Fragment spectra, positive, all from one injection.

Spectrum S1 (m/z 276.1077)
> 138.055: 10000 C7H8NO2+
> 126.055: 3936 C6H8NO2+
> 144.066: 2111 C6H10NO3+
> 84.045: 2070 C4H6NO+
> 159.028: 1948
> 168.065: 1542 C8H10NO3+
> 186.076: 1028 C8H12NO4+ (C3H6O3 lost)
> 98.060: 656 C5H8NO+
> 84.081: 612 C5H10N+
> 96.045: 580 C5H6NO+
> 276.108: 318 precursor
> 139.058: 314
> 127.039: 245
> 109.029: 236
> 86.097: 216
> 130.086: 214
> 160.032: 209
> 97.029: 206
Annotation: Composition C11H18NO7+; not identified further. Likely class: Organooxygen compounds. Retention time: 0.4 min.

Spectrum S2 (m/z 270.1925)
> 270.193: 10000 precursor
> 211.144: 7539 C11H19N2O2+ (CH5N3 lost)
> 183.149: 2257 C10H19N2O+ (C2H5N3O lost)
> 114.103: 2103 C5H12N3+
> 122.096: 1632 C8H12N+
> 253.166: 1368 C12H21N4O2+ (NH3 lost)
> 70.066: 1318 C4H8N+
> 147.091: 964 C9H11N2+
> 229.082: 929
> 72.081: 739 C4H10N+
> 181.145: 728 C9H17N4+ (C3H7NO2 lost)
> 242.198: 660 C11H24N5O+ (CO lost)
> 120.937: 654
> 225.172: 644 C11H21N4O+ (CH3NO lost)
> 123.100: 561
> 98.073: 529
> 109.065: 500 C7H9O+
> 72.032: 493
Annotation: C12H24N5O2+; most likely C12H23N5O2 as [M+H]+. No structure assigned. Retention time: 0.7 min.
Structure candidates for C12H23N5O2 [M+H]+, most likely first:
  cyclo(L-Leu-Arg), CC(C)CC1NC(=O)C(CCCNC(=N)N)NC1=O: 0.14
  something else: 0.86

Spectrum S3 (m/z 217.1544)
> 84.081: 10000 C5H10N+
> 72.081: 6890 C4H10N+
> 129.102: 6006 C6H13N2O+ (C4H8O2 lost)
> 154.123: 4287 C9H16NO+ (CH5NO2 lost)
> 130.086: 4280 C6H12NO2+ (C4H9NO lost)
> 217.155: 3315 precursor
> 116.071: 2554 C5H10NO2+
> 200.128: 2145 C10H18NO3+ (NH3 lost)
> 147.113: 2095 C6H15N2O2+ (C4H6O lost)
> 70.066: 1274 C4H8N+
> 95.061: 1260
> 158.081: 1194
> 128.107: 983
> 71.050: 959 C4H7O+
> 74.061: 818 C3H8NO+
> 112.076: 762 C6H10NO+
> 198.149: 453
> 157.097: 449
> 172.097: 432
> 181.134: 414 C10H17N2O+ (2 H2O lost)
> 98.097: 380
> 115.087: 376
> 101.060: 366
> 189.061: 352
> 117.074: 341
> 171.149: 341
> 85.085: 337
> 73.085: 336
Annotation: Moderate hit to Lys-C4:0, CCCC(=O)NC(CCCCN)C(=O)O; C10H20N2O3 as [M+H]+. The formula is firmer than the structure. The spectrum does not separate it from C4:0 N-Acyl Lysine (CCCC(=O)NCCCCC(N)C(=O)O). Retention time: 0.4 min.

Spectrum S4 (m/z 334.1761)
> 334.175: 10000 precursor
> 316.165: 6997 C17H22N3O3+ (H2O lost)
> 274.155: 5591 C15H20N3O2+ (C2H4O2 lost)
> 317.168: 656
> 275.157: 443
> 280.263: 408
> 316.284: 338
> 288.168: 300
> 298.274: 272
> 107.086: 255
> 315.195: 253
> 81.070: 251
> 95.086: 237
> 218.092: 204
> 133.101: 185
> 121.101: 175
> 70.066: 171
> 123.117: 168
> 269.189: 162
> 55.055: 162
> 278.728: 155
> 317.204: 147
> 109.101: 141
Annotation: Ion formula probably C17H24N3O4+. Retention time: 3.0 min.

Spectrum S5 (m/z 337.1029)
> 337.103: 10000 precursor
> 291.097: 6597 C14H15N2O5+ (CH2O2 lost)
> 245.091: 1860
> 84.081: 899 C5H10N+
> 72.081: 690 C4H10N+
> 129.102: 679
> 120.081: 598 C8H10N+
> 70.066: 593 C4H8N+
> 216.090: 574
> 86.097: 508 C5H12N+
> 263.105: 419
> 97.061: 347
> 159.135: 328
> 132.029: 317 C4H6NO4+
> 64.937: 300
Annotation: Ion formula probably C15H17N2O7+. Retention time: 0.6 min.

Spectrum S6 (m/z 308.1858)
> 308.185: 10000 precursor
> 182.118: 7129 C10H16NO2+
> 121.065: 4458 C8H9O+
> 122.096: 2637 C8H12N+
> 188.128: 2023 C9H18NO3+
> 126.092: 2013 C7H12NO+
> 86.097: 1394 C5H12N+
> 183.121: 1323
> 164.107: 1172 C10H14NO+
> 247.180: 1159
> 120.081: 1039 C8H10N+
> 83.086: 906 C6H11+
> 190.122: 845 C12H16NO+
> 84.081: 748 C5H10N+
> 208.134: 726 C12H18NO2+
> 87.045: 626 C4H7O2+
> 55.055: 602 C4H7+
> 291.167: 585
> 262.154: 502
> 146.062: 454
> 204.066: 428
> 122.068: 424
> 290.141: 409
> 201.927: 406
> 76.945: 399
> 56.963: 388
> 91.055: 364 C7H7+
> 53.943: 347
Annotation: Composition C17H26NO4+; not identified further. Retention time: 2.6 min.

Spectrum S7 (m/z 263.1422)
> 86.097: 10000 C5H12N+
> 150.058: 2351 C5H12NO2S+
> 70.066: 1161 C4H8N+
> 72.906: 630
> 74.010: 594
Annotation: C11H23N2O3S+; most likely C11H22N2O3S as [M+H]+. No structure assigned. Likely class: Carboxylic acids and derivatives. Retention time: 1.2 min.

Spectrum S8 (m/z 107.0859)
> 79.055: 10000 C6H7+ (C2H4 lost)
> 91.055: 6016 C7H7+ (CH4 lost)
> 107.086: 5420 precursor
> 105.070: 2983
> 95.050: 2017
> 97.008: 1440
> 80.058: 639
> 65.039: 623 C5H5+ (C3H6 lost)
> 67.055: 609 C5H7+ (C3H4 lost)
> 53.039: 518 C4H5+ (C4H6 lost)
> 105.045: 433
> 60.045: 249
Annotation: Composition C8H11+; not identified further. Retention time: 2.6 min.
Structure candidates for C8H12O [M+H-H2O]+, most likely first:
  2,5-dimethylcyclohexa-2,4-dien-1-ol, CC1=CC=C(C)C(O)C1: 0.07
  1,5-dimethylcyclohexa-2,4-dien-1-ol, CC1=CC=CC(C)(O)C1: 0.06
  1,4-dimethylcyclohexa-2,4-dien-1-ol, CC1=CCC(C)(O)C=C1: 0.05
  something else: 0.82

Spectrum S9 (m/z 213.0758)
> 195.065: 10000 C10H11O4+ (H2O lost)
> 135.044: 1929 C8H7O2+ (C2H6O3 lost)
> 213.074: 1782 precursor
> 153.054: 1752 C8H9O3+ (C2H4O2 lost)
> 175.028: 1388
> 195.035: 1361
> 167.070: 1278 C9H11O3+ (CH2O2 lost)
> 125.060: 1171 C7H9O2+ (C3H4O3 lost)
> 163.039: 1155 C9H7O3+ (CH6O2 lost)
> 56.965: 1146
> 171.033: 1050
> 139.075: 789 C8H11O2+ (C2H2O3 lost)
> 193.038: 787
> 159.033: 628
> 70.066: 613
> 72.082: 592
> 107.049: 524 C7H7O+
> 109.065: 485 C7H9O+
> 189.044: 438
> 196.069: 405
> 157.018: 377
> 79.055: 373
> 153.022: 296
> 187.064: 290
> 157.101: 288
> 187.028: 282
> 111.080: 278
> 83.086: 276
Annotation: C10H13O5+; most likely C10H12O5 as [M+H]+. No structure assigned. Retention time: 2.7 min.

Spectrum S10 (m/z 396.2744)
> 396.276: 10000 precursor
> 120.081: 2286 C8H10N+
> 84.082: 1683 C5H10N+
> 86.097: 1447 C5H12N+
> 219.149: 1339
> 72.081: 907 C4H10N+
> 70.066: 899 C4H8N+
> 136.075: 765 C8H10NO+
> 107.962: 729
> 227.270: 690
> 62.918: 574
Annotation: Composition C22H38NO5+; not identified further. Retention time: 2.9 min.

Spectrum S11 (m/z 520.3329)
> 89.060: 10000 C4H9O2+
> 133.086: 6084 C6H13O3+
> 177.112: 1844 C8H17O4+
> 87.045: 881 C4H7O2+
> 86.097: 740
> 70.066: 627
> 503.305: 502 C22H47O12+ (NH3 lost)
> 131.070: 441 C6H11O3+
> 84.082: 417
> 458.985: 307
> 129.103: 283
> 203.991: 281
> 122.105: 261
> 56.991: 235
> 54.937: 220
Annotation: Composition C22H50NO12+; not identified further. Retention time: 2.9 min.

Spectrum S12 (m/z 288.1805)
> 128.071: 10000 C6H10NO2+
> 156.065: 5688 C7H10NO3+
> 174.076: 5679 C7H12NO4+
> 288.180: 1562 precursor
> 101.060: 1292 C5H9O2+
> 84.081: 440 C5H10N+
> 86.097: 347
> 107.086: 328
> 133.101: 299
> 126.092: 298
> 159.116: 278
> 100.076: 262
> 126.866: 234
Annotation: C14H26NO5+; most likely C14H25NO5 as [M+H]+. No structure assigned. Likely class: Carboxylic acids and derivatives. Retention time: 2.7 min.

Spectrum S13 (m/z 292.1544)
> 292.154: 10000 precursor
> 274.143: 4834 C16H20NO3+ (H2O lost)
> 246.149: 2004 C15H20NO2+ (CH2O2 lost)
> 70.066: 717 C4H8N+
Annotation: C16H22NO4+; most likely C16H21NO4 as [M+H]+. No structure assigned. Retention time: 2.1 min.

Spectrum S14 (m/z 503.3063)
> 89.060: 10000 C4H9O2+ (*CCOCCO)
> 133.086: 5903 C6H13O3+ (*CCOCCOCCO)
> 86.097: 1443
> 177.112: 941 C8H17O4+ (*CCOCCOCCOCCO)
> 87.045: 903 C4H7O2+
> 84.081: 363
> 107.071: 348 C4H11O3+ (*OCCOCCO)
> 102.055: 305
> 387.877: 267
> 88.118: 256
> 311.786: 256
> 73.065: 231
> 113.105: 217
Annotation: Neutral formula C22H46O12 ([M+H]+); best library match undecaethylene glycol, SMILES OCCOCCOCCOCCOCCOCCOCCOCCOCCOCCOCCO. Compound class: Organic oxygen compounds > Organooxygen compounds. Retention time: 2.9 min.

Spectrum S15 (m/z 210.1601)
> 109.076: 10000 C6H9N2+
> 210.160: 4268 precursor
> 126.103: 4116 C6H12N3+ (C5H8O lost)
> 186.966: 2113
> 192.102: 1149
> 192.150: 1011 C11H18N3+ (H2O lost)
> 164.107: 706 C10H14NO+ (CH6N2 lost)
> 142.080: 605
> 84.960: 590
Annotation: C11H20N3O+; most likely C11H19N3O as [M+H]+. No structure assigned. Retention time: 0.9 min.

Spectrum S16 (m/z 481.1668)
> 138.055: 10000 C7H8NO2+
> 242.065: 7637 C10H12NO6+
> 260.077: 2206 C10H14NO7+
> 168.065: 1941 C8H10NO3+
> 144.066: 1938 C6H10NO3+
> 126.055: 1844 C6H8NO2+
> 278.087: 1783 C10H16NO8+
> 196.061: 1750 C9H10NO4+
> 96.045: 1635 C5H6NO+
> 113.024: 1519 C5H5O3+
> 125.023: 1460 C6H5O3+
> 102.055: 1434 C4H8NO2+
> 186.076: 1348 C8H12NO4+
> 214.071: 1108 C9H12NO5+
> 224.056: 1065 C10H10NO5+
> 74.061: 828 C3H8NO+
> 118.050: 768 C4H8NO3+
> 98.060: 767 C5H8NO+
> 204.088: 667 C8H14NO5+
> 97.028: 653 C5H5O2+
> 130.049: 587 C5H8NO3+
> 56.050: 585 C3H6N+
> 177.153: 546
> 75.899: 533
> 144.813: 517
Annotation: Composition C18H29N2O13+; not identified further. Likely class: Organooxygen compounds. Retention time: 1.9 min.

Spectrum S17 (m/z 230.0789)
> 230.079: 10000 precursor
> 70.066: 6133 C4H8N+
> 86.097: 1853
> 213.043: 1200
> 184.170: 902
> 83.086: 591 C6H11+
Annotation: Composition C11H13NNaO3+; not identified further. Another ion of the same compound would help confirm this. Retention time: 2.7 min.

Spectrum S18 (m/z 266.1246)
> 150.077: 10000 C6H8N5+
> 166.086: 1412 C9H12NO2+
> 101.060: 895 C5H9O2+
> 117.055: 832 C5H9O3+
> 120.045: 789 C7H6NO+
> 55.055: 554 C4H7+
> 223.144: 550
> 149.032: 427
> 84.081: 332
> 194.049: 327
> 99.045: 325
> 86.097: 320
> 120.081: 320
> 83.050: 318
> 123.092: 248
> 167.082: 234
> 151.081: 232
> 70.066: 232
> 114.066: 214
Annotation: C11H16N5O3+; most likely C11H15N5O3 as [M+H]+. No structure assigned. Retention time: 0.5 min.
Structure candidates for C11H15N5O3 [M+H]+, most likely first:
  N6-Methyl-deoxyadenosine, CNc1ncnc2c1ncn2C1CC(O)C(CO)O1: 0.22
  something else: 0.78

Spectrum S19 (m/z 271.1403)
> 271.141: 10000 precursor
> 70.066: 7412 C4H8N+
> 166.086: 7144 C9H12NO2+
> 84.081: 2759 C5H10N+
> 254.112: 1918
> 130.098: 1688 C5H12N3O+
> 152.070: 1494 C8H10NO2+
> 60.056: 1394
> 112.087: 1322 C5H10N3+
> 210.088: 1233 C9H12N3O3+ (C2H7NO lost)
> 110.072: 1231 C5H8N3+
> 72.082: 1217 C4H10N+
> 86.097: 1187 C5H12N+
> 128.070: 1093 C6H10NO2+
> 116.071: 961 C5H10NO2+
> 157.108: 811 C6H13N4O+
> 212.091: 782 C10H14NO4+ (CH5N3 lost)
> 129.102: 752 C6H13N2O+
> 252.122: 727
> 199.060: 706
> 114.055: 704 C5H8NO2+
> 158.093: 701 C6H12N3O2+
> 123.092: 674 C7H11N2+
> 168.102: 654 C9H14NO2+
> 175.119: 597 C6H15N4O2+ (C5H4O2 lost)
> 113.071: 588 C5H9N2O+
> 56.050: 577 C3H6N+
> 121.065: 575 C8H9O+
Annotation: Composition C11H19N4O4+; not identified further. Likely class: Carboxylic acids and derivatives. Retention time: 0.5 min.

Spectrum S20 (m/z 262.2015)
> 262.201: 10000 precursor
> 86.097: 5571 C5H12N+
> 130.086: 2590 C6H12NO2+
> 70.066: 2346 C4H8N+
> 112.076: 1360 C6H10NO+
> 84.082: 1218 C5H10N+
> 120.081: 1202 C8H10N+
> 101.060: 762 C5H9O2+
> 218.059: 753
> 55.055: 745 C4H7+
> 244.191: 664 C13H26NO3+ (H2O lost)
> 141.128: 579 C9H17O+
> 245.077: 568
> 199.899: 556
> 85.065: 544 C5H9O+
> 88.996: 540
Annotation: Ion formula probably C13H28NO4+. Retention time: 2.5 min.

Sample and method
Organism: Rattus norvegicus
MS platform: Q Exactive
Preparation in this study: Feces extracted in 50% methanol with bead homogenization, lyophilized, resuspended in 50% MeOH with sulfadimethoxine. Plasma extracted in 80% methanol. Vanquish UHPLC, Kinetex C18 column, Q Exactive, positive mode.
Material: feces
Extract: methanol-water methanol-water (1:1)
Strain: Sprague Dawley
Latitude and longitude as deposited: 42.06 N, 87.67 W
Method: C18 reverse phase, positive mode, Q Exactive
Time: time point 2
Treatment: control diet
Project: ONR Primary - Stool and Plasma
MassIVE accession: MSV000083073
